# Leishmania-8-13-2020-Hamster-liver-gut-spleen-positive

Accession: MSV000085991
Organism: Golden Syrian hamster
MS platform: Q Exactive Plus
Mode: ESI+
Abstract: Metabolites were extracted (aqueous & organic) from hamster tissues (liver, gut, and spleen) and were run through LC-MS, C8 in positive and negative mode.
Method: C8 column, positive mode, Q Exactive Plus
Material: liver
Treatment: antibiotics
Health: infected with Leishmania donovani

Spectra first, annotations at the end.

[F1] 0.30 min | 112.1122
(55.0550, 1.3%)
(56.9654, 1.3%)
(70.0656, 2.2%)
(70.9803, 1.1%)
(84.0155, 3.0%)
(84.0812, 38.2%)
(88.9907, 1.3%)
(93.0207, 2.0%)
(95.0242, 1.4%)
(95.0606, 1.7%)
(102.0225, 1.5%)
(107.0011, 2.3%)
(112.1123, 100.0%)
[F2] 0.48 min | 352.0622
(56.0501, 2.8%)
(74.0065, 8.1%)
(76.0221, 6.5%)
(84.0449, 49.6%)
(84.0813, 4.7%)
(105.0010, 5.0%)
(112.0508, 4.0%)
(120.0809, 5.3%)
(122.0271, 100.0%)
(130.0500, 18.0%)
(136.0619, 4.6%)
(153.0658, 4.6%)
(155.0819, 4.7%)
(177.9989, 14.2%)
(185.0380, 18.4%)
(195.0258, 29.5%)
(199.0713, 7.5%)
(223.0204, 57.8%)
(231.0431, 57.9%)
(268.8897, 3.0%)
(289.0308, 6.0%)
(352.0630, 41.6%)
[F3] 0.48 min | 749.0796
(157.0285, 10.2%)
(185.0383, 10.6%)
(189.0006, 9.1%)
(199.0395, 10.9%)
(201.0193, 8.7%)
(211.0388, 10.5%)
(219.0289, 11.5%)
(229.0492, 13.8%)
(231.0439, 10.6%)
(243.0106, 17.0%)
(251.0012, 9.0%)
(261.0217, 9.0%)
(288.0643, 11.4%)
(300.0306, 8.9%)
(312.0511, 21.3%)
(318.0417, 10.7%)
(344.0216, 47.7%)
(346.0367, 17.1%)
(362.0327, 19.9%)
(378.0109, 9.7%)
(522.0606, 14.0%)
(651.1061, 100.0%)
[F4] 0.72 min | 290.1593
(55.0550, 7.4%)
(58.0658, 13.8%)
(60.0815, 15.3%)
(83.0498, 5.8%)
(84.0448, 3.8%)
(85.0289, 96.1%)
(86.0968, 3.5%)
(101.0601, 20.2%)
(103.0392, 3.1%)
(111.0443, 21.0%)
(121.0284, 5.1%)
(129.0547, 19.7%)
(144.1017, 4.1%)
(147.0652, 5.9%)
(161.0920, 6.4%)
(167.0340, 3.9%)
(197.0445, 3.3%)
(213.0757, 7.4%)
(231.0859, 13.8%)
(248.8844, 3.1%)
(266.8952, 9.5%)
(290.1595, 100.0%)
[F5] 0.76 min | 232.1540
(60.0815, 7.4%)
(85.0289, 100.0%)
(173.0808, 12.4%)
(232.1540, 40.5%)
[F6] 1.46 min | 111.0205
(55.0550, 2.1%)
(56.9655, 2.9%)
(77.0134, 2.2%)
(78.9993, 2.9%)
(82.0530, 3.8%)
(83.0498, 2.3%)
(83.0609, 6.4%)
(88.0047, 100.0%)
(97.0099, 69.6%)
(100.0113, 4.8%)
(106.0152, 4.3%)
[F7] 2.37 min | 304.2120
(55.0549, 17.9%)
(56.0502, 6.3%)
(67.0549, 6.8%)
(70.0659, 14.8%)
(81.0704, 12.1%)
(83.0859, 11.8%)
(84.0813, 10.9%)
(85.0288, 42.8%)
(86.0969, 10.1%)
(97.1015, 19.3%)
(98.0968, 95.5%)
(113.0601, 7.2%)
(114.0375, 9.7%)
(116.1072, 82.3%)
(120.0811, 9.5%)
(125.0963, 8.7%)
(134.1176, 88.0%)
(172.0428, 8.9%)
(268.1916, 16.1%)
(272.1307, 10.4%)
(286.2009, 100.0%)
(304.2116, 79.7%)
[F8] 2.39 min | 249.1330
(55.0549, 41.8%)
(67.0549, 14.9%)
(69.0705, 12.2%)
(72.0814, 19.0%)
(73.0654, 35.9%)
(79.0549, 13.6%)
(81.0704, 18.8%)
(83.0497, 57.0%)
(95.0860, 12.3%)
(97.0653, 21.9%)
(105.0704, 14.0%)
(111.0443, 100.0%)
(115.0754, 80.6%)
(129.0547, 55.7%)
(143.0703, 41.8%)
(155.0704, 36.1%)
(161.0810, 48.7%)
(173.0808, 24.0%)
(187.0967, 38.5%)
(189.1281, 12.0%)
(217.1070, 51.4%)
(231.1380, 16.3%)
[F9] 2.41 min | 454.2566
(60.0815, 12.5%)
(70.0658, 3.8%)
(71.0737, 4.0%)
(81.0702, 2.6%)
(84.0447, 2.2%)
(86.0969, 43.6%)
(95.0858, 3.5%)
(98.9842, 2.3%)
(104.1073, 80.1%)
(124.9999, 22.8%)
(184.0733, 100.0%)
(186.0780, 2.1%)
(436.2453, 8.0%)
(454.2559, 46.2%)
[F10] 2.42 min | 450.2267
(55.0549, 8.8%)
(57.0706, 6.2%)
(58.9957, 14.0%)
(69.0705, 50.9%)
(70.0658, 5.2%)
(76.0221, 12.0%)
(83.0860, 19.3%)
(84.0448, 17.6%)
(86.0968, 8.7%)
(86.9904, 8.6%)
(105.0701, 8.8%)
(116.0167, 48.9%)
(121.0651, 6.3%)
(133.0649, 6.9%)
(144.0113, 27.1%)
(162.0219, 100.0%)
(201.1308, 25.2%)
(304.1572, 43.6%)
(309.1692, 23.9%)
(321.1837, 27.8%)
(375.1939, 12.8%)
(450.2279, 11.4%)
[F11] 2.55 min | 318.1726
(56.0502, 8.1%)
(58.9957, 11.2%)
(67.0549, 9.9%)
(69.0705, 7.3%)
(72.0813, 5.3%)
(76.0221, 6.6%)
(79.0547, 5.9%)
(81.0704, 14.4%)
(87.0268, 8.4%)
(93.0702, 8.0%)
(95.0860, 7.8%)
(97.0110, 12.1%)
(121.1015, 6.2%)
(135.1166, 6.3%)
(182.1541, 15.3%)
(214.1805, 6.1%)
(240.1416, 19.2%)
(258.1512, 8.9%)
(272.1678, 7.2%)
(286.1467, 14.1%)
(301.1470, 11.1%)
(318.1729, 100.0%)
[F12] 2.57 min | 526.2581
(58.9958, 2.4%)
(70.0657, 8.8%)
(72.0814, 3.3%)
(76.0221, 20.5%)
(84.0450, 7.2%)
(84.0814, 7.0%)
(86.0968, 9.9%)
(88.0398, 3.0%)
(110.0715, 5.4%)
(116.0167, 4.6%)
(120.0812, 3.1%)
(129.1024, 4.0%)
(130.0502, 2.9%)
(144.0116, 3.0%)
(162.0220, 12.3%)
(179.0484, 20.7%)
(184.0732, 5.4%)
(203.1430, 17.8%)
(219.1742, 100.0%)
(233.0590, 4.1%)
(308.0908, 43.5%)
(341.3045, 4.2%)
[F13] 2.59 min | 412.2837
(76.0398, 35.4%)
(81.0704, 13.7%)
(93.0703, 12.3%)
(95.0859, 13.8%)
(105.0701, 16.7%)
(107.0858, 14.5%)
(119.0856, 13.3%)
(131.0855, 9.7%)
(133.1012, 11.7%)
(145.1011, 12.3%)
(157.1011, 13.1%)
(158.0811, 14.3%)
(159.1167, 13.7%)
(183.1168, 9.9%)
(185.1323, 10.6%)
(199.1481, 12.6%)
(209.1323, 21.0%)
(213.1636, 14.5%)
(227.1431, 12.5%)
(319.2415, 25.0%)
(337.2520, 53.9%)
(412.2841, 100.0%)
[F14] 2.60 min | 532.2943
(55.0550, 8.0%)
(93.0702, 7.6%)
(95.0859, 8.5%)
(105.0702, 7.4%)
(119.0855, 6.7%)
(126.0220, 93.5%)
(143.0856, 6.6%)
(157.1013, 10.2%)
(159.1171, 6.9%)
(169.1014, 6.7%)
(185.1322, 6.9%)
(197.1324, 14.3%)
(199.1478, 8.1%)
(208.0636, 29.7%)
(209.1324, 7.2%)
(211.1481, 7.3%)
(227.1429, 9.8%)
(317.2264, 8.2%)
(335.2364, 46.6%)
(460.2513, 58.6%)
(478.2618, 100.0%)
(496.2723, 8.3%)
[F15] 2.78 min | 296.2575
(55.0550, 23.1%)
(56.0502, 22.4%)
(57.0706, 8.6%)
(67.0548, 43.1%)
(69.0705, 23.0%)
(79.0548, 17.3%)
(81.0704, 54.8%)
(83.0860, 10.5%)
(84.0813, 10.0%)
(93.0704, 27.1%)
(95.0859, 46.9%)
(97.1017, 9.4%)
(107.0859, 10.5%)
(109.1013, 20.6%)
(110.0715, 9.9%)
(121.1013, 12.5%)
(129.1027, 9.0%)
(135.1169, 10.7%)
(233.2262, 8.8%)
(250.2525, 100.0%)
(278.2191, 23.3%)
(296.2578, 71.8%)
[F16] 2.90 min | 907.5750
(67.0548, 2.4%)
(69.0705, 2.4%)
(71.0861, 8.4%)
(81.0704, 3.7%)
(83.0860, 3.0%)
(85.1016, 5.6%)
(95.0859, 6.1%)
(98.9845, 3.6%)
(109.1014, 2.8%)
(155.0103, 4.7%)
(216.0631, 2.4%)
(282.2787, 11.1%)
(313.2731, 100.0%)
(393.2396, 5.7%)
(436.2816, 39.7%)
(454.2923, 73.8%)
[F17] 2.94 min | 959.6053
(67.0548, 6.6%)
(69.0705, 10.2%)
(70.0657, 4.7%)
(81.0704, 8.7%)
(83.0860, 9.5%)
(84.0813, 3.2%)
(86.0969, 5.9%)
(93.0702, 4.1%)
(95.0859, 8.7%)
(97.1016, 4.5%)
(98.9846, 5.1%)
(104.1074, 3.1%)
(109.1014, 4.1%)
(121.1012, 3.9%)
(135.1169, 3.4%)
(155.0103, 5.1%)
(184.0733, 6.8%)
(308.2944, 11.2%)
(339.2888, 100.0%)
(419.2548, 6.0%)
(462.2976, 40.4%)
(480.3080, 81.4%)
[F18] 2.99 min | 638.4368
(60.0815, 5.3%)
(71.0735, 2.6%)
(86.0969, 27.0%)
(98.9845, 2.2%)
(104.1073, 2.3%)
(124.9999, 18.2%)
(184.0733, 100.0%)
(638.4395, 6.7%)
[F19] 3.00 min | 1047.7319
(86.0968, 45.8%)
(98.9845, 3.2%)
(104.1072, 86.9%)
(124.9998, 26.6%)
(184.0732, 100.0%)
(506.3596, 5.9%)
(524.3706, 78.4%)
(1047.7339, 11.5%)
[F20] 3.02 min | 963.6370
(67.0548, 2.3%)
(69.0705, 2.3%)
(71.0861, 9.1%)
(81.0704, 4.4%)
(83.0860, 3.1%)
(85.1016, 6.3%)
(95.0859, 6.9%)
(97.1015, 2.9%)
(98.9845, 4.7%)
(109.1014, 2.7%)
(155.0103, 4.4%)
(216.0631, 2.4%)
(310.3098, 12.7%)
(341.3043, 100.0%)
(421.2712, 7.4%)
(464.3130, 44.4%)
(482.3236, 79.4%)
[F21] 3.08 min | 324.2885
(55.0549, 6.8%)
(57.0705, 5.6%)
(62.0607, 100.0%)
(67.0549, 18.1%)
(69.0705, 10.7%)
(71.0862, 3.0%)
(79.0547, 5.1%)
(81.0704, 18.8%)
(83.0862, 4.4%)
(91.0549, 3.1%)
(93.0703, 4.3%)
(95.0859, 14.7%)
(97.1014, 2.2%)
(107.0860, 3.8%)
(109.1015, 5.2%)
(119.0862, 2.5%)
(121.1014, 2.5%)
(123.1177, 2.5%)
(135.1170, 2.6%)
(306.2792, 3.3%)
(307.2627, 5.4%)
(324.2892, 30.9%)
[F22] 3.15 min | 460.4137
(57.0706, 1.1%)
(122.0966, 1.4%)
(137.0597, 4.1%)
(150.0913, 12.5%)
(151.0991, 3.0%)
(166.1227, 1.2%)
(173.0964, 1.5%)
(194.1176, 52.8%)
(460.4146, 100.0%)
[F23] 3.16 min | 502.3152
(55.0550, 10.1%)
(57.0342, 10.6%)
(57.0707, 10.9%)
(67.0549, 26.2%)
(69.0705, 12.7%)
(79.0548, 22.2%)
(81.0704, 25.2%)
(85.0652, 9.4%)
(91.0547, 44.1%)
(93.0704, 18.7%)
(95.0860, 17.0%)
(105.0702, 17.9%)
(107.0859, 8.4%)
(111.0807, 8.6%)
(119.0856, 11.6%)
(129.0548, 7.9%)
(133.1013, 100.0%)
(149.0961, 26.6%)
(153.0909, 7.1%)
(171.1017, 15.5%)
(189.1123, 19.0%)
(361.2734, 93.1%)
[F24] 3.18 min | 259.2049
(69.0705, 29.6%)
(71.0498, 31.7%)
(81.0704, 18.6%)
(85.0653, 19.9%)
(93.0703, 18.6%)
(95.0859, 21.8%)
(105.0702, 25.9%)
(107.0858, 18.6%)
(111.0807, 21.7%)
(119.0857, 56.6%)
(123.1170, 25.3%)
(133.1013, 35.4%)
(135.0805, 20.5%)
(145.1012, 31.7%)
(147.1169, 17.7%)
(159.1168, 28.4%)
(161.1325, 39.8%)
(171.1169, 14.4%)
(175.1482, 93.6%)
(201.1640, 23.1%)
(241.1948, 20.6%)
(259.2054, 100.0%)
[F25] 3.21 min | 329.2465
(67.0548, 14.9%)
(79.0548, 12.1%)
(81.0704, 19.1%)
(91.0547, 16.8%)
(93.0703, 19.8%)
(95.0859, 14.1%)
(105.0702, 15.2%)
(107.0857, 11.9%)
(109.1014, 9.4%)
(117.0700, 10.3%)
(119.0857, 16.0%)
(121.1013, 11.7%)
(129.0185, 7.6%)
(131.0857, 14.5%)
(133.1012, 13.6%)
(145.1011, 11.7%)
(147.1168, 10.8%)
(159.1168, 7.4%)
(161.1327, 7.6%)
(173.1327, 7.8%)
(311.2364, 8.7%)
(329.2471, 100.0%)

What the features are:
F1 (112.1122): Composition C7H14N+; not identified further. Possibly formed in the source.
Fragment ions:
  70.0656 = C4H8N+ loss of C3H6
  84.0812 = C5H10N+ loss of C2H4
  112.1123 = precursor
F2 (352.0622): Composition C11H18N3O6S2+; not identified further.
Fragment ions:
  74.0065 = C2H4NS+
  76.0221 = C2H6NS+
  84.0449 = C4H6NO+
  84.0813 = C5H10N+
  105.0010 = C3H5O2S+
  120.0809 = C8H10N+
  122.0271 = C3H8NO2S+
  130.0500 = C5H8NO3+
  153.0658 = C7H9N2O2+
  155.0819 = C7H11N2O2+
  177.9989 = C5H8NO2S2+
  185.0380 = C7H9N2O2S+
  195.0258 = C5H11N2O2S2+
  199.0713 = C8H11N2O4+
  223.0204 = C6H11N2O3S2+
  231.0431 = C8H11N2O4S+
  289.0308 = C10H13N2O4S2+ loss of CH5NO2
  352.0630 = precursor
Chance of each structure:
  19% NC(CCC(=O)NC(CSSCC(N)C(=O)O)C(=O)O)C(=O)O as [M+H-H2O]+
  8% NC(CCC(=O)NC1CSSCC(C(=O)O)NC1=O)C(=O)O as [M+H]+
  73% not listed
F3 (749.0796): Not annotated.
F4 (290.1593): Level 3: CAR 6:1;O2 | C13H23NO6 | [M+H]+.
Fragment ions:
  55.0550 = C4H7+
  58.0658 = C3H8N+
  60.0815 = C3H10N+
  83.0498 = C5H7O+
  85.0289 = C4H5O2+
  101.0601 = C5H9O2+
  111.0443 = C6H7O2+
  121.0284 = C7H5O2+
  129.0547 = C6H9O3+
  144.1017 = C7H14NO2+
  147.0652 = C6H11O4+
  213.0757 = C10H13O5+ loss of C3H11NO
  231.0859 = C10H15O6+ loss of C3H9N
  290.1595 = precursor
F5 (232.1540): Composition C11H22NO4+; not identified further. Likely class: Fatty Acyls.
Fragment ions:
  60.0815 = C3H10N+
  85.0289 = C4H5O2+
  173.0808 = C8H13O4+ loss of C3H9N
  232.1540 = precursor
F6 (111.0205): Not annotated.
F7 (304.2120): Likely formula C15H29NO5 ([M+H]+, ion C15H30NO5+). Likely class: Fatty Acyls.
Fragment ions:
  55.0549 = C4H7+
  56.0502 = C3H6N+
  67.0549 = C5H7+
  70.0659 = C4H8N+
  81.0704 = C6H9+
  83.0859 = C6H11+
  84.0813 = C5H10N+
  85.0288 = C4H5O2+
  86.0969 = C5H12N+
  97.1015 = C7H13+
  98.0968 = C6H12N+
  113.0601 = C6H9O2+
  116.1072 = C6H14NO+
  120.0811 = C8H10N+
  125.0963 = C8H13O+
  134.1176 = C6H16NO2+
  268.1916 = C15H26NO3+ loss of 2 H2O
  286.2009 = C15H28NO4+ loss of H2O
  304.2116 = precursor
Chance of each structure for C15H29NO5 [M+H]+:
  21% CC(O)CN(CC(C)O)C(=O)CCCCCCCC(=O)O (in silico)
  79% not listed
F8 (249.1330): Likely formula C11H20O6 ([M+H]+, ion C11H21O6+).
Fragment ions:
  55.0549 = C4H7+
  67.0549 = C5H7+
  69.0705 = C5H9+
  73.0654 = C4H9O+
  79.0549 = C6H7+
  81.0704 = C6H9+
  83.0497 = C5H7O+
  95.0860 = C7H11+
  97.0653 = C6H9O+
  105.0704 = C8H9+
  111.0443 = C6H7O2+
  115.0754 = C6H11O2+
  129.0547 = C6H9O3+
  143.0703 = C7H11O3+
  155.0704 = C8H11O3+ loss of C3H10O3
  161.0810 = C7H13O4+ loss of C4H8O2
  173.0808 = C8H13O4+ loss of C3H8O2
  187.0967 = C9H15O4+ loss of C2H6O2
  217.1070 = C10H17O5+ loss of CH4O
Chance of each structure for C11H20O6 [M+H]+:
  13% 6-O-[2-(2-hydroxyethoxy)ethyl] 1-O-methyl hexanedioate, COC(=O)CCCCC(=O)OCCOCCO (in silico)
  4% O=C(O)CCCCCC(=O)OCCOCCO (in silico)
  83% not listed
F9 (454.2566): Likely formula C20H40NO8P ([M+H]+, ion C20H41NO8P+). Likely class: Glycerophospholipids.
Fragment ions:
  60.0815 = C3H10N+
  86.0969 = C5H12N+
  104.1073 = C5H14NO+
  124.9999 = C2H6O4P+
  184.0733 = C5H15NO4P+
  436.2453 = C20H39NO7P+ loss of H2O
  454.2559 = precursor
F10 (450.2267): Likely formula C19H35N3O7S ([M+H]+, ion C19H36N3O7S+).
Fragment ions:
  55.0549 = C4H7+
  57.0706 = C4H9+
  58.9957 = C2H3S+
  69.0705 = C5H9+
  70.0658 = C4H8N+
  76.0221 = C2H6NS+
  83.0860 = C6H11+
  84.0448 = C4H6NO+
  86.0968 = C5H12N+
  86.9904 = C3H3OS+
  105.0701 = C8H9+
  116.0167 = C4H6NOS+
  121.0651 = C8H9O+
  133.0649 = C9H9O+
  144.0113 = C5H6NO2S+
  162.0219 = C5H8NO3S+
  201.1308 = C11H21OS+
  304.1572 = C14H26NO4S+
  309.1692 = C17H25O5+
  321.1837 = C14H29N2O4S+
  450.2279 = precursor
Chance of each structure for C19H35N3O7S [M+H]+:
  13% NC(CCC(=O)NC(CSCCCCCCCCCO)C(=O)NCC(=O)O)C(=O)O (in silico)
  6% CCCCCCC(CCO)SCC(NC(=O)CCC(N)C(=O)O)C(=O)NCC(=O)O (in silico)
  81% not listed
F11 (318.1726): Likely formula C15H27NO4S ([M+H]+, ion C15H28NO4S+). Likely class: Carboxylic acids and derivatives.
Fragment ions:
  56.0502 = C3H6N+
  58.9957 = C2H3S+
  67.0549 = C5H7+
  69.0705 = C5H9+
  72.0813 = C4H10N+
  76.0221 = C2H6NS+
  79.0547 = C6H7+
  81.0704 = C6H9+
  87.0268 = C4H7S+
  93.0702 = C7H9+
  95.0860 = C7H11+
  97.0110 = C5H5S+
  121.1015 = C9H13+
  135.1166 = C10H15+
  182.1541 = C11H20NO+
  214.1805 = C12H24NO2+
  240.1416 = C13H22NOS+ loss of C2H6O3
  272.1678 = C14H26NO2S+ loss of CH2O2
  286.1467 = C14H24NO3S+ loss of CH4O
  301.1470 = C15H25O4S+ loss of NH3
  318.1729 = precursor
Chance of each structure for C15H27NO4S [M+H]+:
  19% COC(=O)CCCCCCCCCC1NC(C(=O)O)CS1 (in silico)
  3% O=C(O)CCCCCCCCCCC1NC(C(=O)O)CS1 (in silico)
  78% not listed
F12 (526.2581): Likely formula C25H39N3O7S ([M+H]+, ion C25H40N3O7S+). Likely class: Carboxylic acids and derivatives.
Fragment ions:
  70.0657 = C4H8N+
  76.0221 = C2H6NS+
  84.0450 = C4H6NO+
  84.0814 = C5H10N+
  86.0968 = C5H12N+
  110.0715 = C5H8N3+
  116.0167 = C4H6NOS+
  129.1024 = C6H13N2O+
  162.0220 = C5H8NO3S+
  179.0484 = C5H11N2O3S+
  203.1430 = C14H19O+
  219.1742 = C15H23O+
  308.0908 = C10H18N3O6S+
Chance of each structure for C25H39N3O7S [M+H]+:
  30% CC(C)(C)c1cc(CSCC(NC(=O)CCC(N)C(=O)O)C(=O)NCC(=O)O)cc(C(C)(C)C)c1O
  70% not listed
F13 (412.2837): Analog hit: glycodeoxycholic acid | CC(CCC(=O)NCC(=O)O)C1CCC2C3CCC4CC(O)CCC4(C)C3CC(O)C12C | [M+H-2H2O]+ | delta -2.0157 | -H2. Ion formula C26H38NO3+. Treat the relationship as a lead only.
Fragment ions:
  76.0398 = C2H6NO2+
  81.0704 = C6H9+
  93.0703 = C7H9+
  95.0859 = C7H11+
  105.0701 = C8H9+
  107.0858 = C8H11+
  119.0856 = C9H11+
  131.0855 = C10H11+
  133.1012 = C10H13+
  145.1011 = C11H13+
  157.1011 = C12H13+
  158.0811 = C7H12NO3+
  159.1167 = C12H15+
  185.1323 = C14H17+
  199.1481 = C15H19+
  209.1323 = C16H17+
  213.1636 = C16H21+
  227.1431 = C16H19O+
  319.2415 = C24H31+ loss of C2H7NO3
  337.2520 = C24H33O+ loss of C2H5NO2
  412.2841 = precursor
F14 (532.2943): Likely formula C26H45NO8S ([M+H]+, ion C26H46NO8S+).
Fragment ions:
  55.0550 = C4H7+
  93.0702 = C7H9+
  95.0859 = C7H11+
  105.0702 = C8H9+
  119.0855 = C9H11+
  126.0220 = C2H8NO3S+
  143.0856 = C11H11+
  157.1013 = C12H13+
  159.1171 = C12H15+
  169.1014 = C13H13+
  185.1322 = C14H17+
  197.1324 = C15H17+
  199.1478 = C15H19+
  208.0636 = C7H14NO4S+
  209.1324 = C16H17+
  211.1481 = C16H19+
  227.1429 = C16H19O+
  317.2264 = C24H29+
  335.2364 = C24H31O+
  460.2513 = C26H38NO4S+ loss of H8O4
  478.2618 = C26H40NO5S+ loss of 3 H2O
  496.2723 = C26H42NO6S+ loss of 2 H2O
Chance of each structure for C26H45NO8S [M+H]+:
  9% CC(CCC(=O)NCCS(=O)(=O)O)C1CCC2C3C(O)CC4C(O)C(O)CCC4(C)C3CC(O)C12C
  5% CC(CCC(=O)NCCS(=O)(=O)O)C1CCC2(O)C3C(O)CC4CC(O)CC(O)C4(C)C3CCC12C
  5% CC(CC(O)C(=O)NCCS(=O)(=O)O)C1CC(O)C2C3C(O)CC4CC(O)CCC4(C)C3CCC12C
  3% CC(CCC(=O)NCCS(=O)(=O)O)C1CCC2C3C(O)C(O)C4CC(O)CCC4(C)C3CC(O)C12C (in silico)
  78% not listed
F15 (296.2575): Composition C18H34NO2+; not identified further.
Fragment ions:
  55.0550 = C4H7+
  56.0502 = C3H6N+
  57.0706 = C4H9+
  67.0548 = C5H7+
  69.0705 = C5H9+
  79.0548 = C6H7+
  81.0704 = C6H9+
  83.0860 = C6H11+
  84.0813 = C5H10N+
  93.0704 = C7H9+
  95.0859 = C7H11+
  97.1017 = C7H13+
  107.0859 = C8H11+
  109.1013 = C8H13+
  121.1013 = C9H13+
  135.1169 = C10H15+
  233.2262 = C17H29+ loss of CH5NO2
  250.2525 = C17H32N+ loss of CH2O2
  296.2578 = precursor
Chance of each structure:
  21% 2-aminooctadeca-9,12-dienoic acid, CCCCCC=CCC=CCCCCCCC(N)C(=O)O as [M+H]+
  4% CCCCCCC=CCCCCCCCC(O)C(N)C(=O)O as [M+H-H2O]+ (in silico)
  3% 2-amino-12-hydroxyoctadec-9-enoic acid, CCCCCCC(O)CC=CCCCCCCC(N)C(=O)O as [M+H-H2O]+
  72% not listed
F16 (907.5750): Composition C42H89N2O14P2+; not identified further. Likely class: Glycerophospholipids.
Fragment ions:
  71.0861 = C5H11+
  85.1016 = C6H13+
  95.0859 = C7H11+
  155.0103 = C3H8O5P+
  282.2787 = C18H36NO+
  313.2731 = C19H37O3+
  436.2816 = C21H43NO6P+
F17 (959.6053): Composition C46H93N2O14P2+; not identified further. Likely class: Glycerophospholipids.
Fragment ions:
  67.0548 = C5H7+
  69.0705 = C5H9+
  70.0657 = C4H8N+
  81.0704 = C6H9+
  83.0860 = C6H11+
  86.0969 = C5H12N+
  93.0702 = C7H9+
  95.0859 = C7H11+
  97.1016 = C7H13+
  98.9846 = H4O4P+
  109.1014 = C8H13+
  155.0103 = C3H8O5P+
  184.0733 = C5H15NO4P+
  308.2944 = C20H38NO+
  339.2888 = C21H39O3+
  462.2976 = C23H45NO6P+
F18 (638.4368): Composition C32H65NO9P+; not identified further. Likely class: Glycerophospholipids.
Fragment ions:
  60.0815 = C3H10N+
  86.0969 = C5H12N+
  124.9999 = C2H6O4P+
  184.0733 = C5H15NO4P+
  638.4395 = precursor
F19 (1047.7319): Composition C52H109N2O14P2+; not identified further. Likely class: Glycerophospholipids.
Fragment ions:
  86.0968 = C5H12N+
  104.1072 = C5H14NO+
  124.9998 = C2H6O4P+
  184.0732 = C5H15NO4P+
  506.3596 = C26H53NO6P+
  1047.7339 = precursor
F20 (963.6370): Composition C46H97N2O14P2+; not identified further. Likely class: Glycerophospholipids.
Fragment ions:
  71.0861 = C5H11+
  81.0704 = C6H9+
  85.1016 = C6H13+
  95.0859 = C7H11+
  98.9845 = H4O4P+
  155.0103 = C3H8O5P+
  310.3098 = C20H40NO+
  341.3043 = C21H41O3+
  464.3130 = C23H47NO6P+
F21 (324.2885): [M+H]+ of NAE 18:2, C20H37NO2.
Fragment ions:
  55.0549 = C4H7+
  57.0705 = C4H9+
  62.0607 = C2H8NO+
  67.0549 = C5H7+
  69.0705 = C5H9+
  79.0547 = C6H7+
  81.0704 = C6H9+
  83.0862 = C6H11+
  93.0703 = C7H9+
  95.0859 = C7H11+
  109.1015 = C8H13+
  307.2627 = C20H35O2+ loss of NH3
  324.2892 = precursor
F22 (460.4137): Composition C30H54NO2+; not identified further. Likely class: Prenol lipids.
Fragment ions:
  137.0597 = C8H9O2+
  150.0913 = C9H12NO+
  194.1176 = C11H16NO2+
  460.4146 = precursor
F23 (502.3152): Composition C29H44NO6+; not identified further.
Fragment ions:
  55.0550 = C4H7+
  57.0342 = C3H5O+
  57.0707 = C4H9+
  67.0549 = C5H7+
  69.0705 = C5H9+
  79.0548 = C6H7+
  81.0704 = C6H9+
  85.0652 = C5H9O+
  91.0547 = C7H7+
  93.0704 = C7H9+
  95.0860 = C7H11+
  105.0702 = C8H9+
  107.0859 = C8H11+
  111.0807 = C7H11O+
  119.0856 = C9H11+
  129.0548 = C6H9O3+
  133.1013 = C10H13+
  149.0961 = C10H13O+
  153.0909 = C9H13O2+
  171.1017 = C9H15O3+
  189.1123 = C9H17O4+
  361.2734 = C23H37O3+
F24 (259.2049): Composition C18H27O+; not identified further. Likely class: Prenol lipids.
Fragment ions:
  69.0705 = C5H9+
  71.0498 = C4H7O+
  81.0704 = C6H9+
  85.0653 = C5H9O+
  93.0703 = C7H9+
  95.0859 = C7H11+
  105.0702 = C8H9+
  107.0858 = C8H11+
  111.0807 = C7H11O+
  119.0857 = C9H11+
  123.1170 = C9H15+
  133.1013 = C10H13+
  135.0805 = C9H11O+
  145.1012 = C11H13+
  147.1169 = C11H15+
  159.1168 = C12H15+
  161.1325 = C12H17+ loss of C6H10O
  171.1169 = C13H15+ loss of C5H12O
  175.1482 = C13H19+ loss of C5H8O
  201.1640 = C15H21+ loss of C3H6O
  241.1948 = C18H25+ loss of H2O
  259.2054 = precursor
F25 (329.2465): Composition C22H33O2+; not identified further. Likely class: Fatty Acyls.
Fragment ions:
  67.0548 = C5H7+
  79.0548 = C6H7+
  81.0704 = C6H9+
  91.0547 = C7H7+
  93.0703 = C7H9+
  95.0859 = C7H11+
  105.0702 = C8H9+
  107.0857 = C8H11+
  109.1014 = C8H13+
  117.0700 = C9H9+
  119.0857 = C9H11+
  121.1013 = C9H13+
  131.0857 = C10H11+
  133.1012 = C10H13+
  145.1011 = C11H13+
  147.1168 = C11H15+
  159.1168 = C12H15+
  161.1327 = C12H17+
  173.1327 = C13H17+
  311.2364 = C22H31O+ loss of H2O
  329.2471 = precursor
